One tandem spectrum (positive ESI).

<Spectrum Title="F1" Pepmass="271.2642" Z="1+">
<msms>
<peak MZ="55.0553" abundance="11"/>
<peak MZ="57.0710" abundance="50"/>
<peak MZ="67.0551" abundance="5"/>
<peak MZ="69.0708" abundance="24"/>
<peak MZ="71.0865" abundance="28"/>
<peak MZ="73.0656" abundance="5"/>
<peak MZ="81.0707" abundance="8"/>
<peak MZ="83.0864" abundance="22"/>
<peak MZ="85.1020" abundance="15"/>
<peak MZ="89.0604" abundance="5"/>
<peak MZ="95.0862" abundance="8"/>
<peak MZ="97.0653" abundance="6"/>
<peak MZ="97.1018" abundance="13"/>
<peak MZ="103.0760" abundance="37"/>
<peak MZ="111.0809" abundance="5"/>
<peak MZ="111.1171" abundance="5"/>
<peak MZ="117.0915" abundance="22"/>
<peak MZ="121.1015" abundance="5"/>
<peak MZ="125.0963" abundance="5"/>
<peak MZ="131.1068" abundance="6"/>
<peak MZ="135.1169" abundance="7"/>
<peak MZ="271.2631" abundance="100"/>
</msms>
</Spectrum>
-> C17H35O2+; most likely C17H34O2 as [M+H]+. No structure assigned. Class: Fatty Acyls. Retention 6.6 min.
Ranked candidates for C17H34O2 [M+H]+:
  0.38 Methyl hexadecanoate, CCCCCCCCCCCCCCCC(=O)OC
  0.62 none of these
Peak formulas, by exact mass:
  271.2631: C17H35O2+ precursor
  135.1169: C10H15+ loss of C7H20O2
  131.1068: C7H15O2+ loss of C10H20
  125.0963: C8H13O+ loss of C9H22O
  121.1015: C9H13+ loss of C8H22O2
  117.0915: C6H13O2+ loss of C11H22
  111.1171: C8H15+ loss of C9H20O2
  111.0809: C7H11O+ loss of C10H24O
  103.0760: C5H11O2+ loss of C12H24
  97.1018: C7H13+ loss of C10H22O2
  97.0653: C6H9O+ loss of C11H26O
  95.0862: C7H11+ loss of C10H24O2
  85.1020: C6H13+ loss of C11H22O2
  83.0864: C6H11+ loss of C11H24O2
  81.0707: C6H9+ loss of C11H26O2
  73.0656: C4H9O+ loss of C13H26O
  71.0865: C5H11+
  69.0708: C5H9+
  67.0551: C5H7+
  57.0710: C4H9+
  55.0553: C4H7+

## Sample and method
Species: Streptomyces coelicolor
Mass spectrometer: Diones UltiMate 3000
Preparation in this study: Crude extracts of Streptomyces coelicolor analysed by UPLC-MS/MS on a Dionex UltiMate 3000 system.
Title: Streptomyces data August 2019
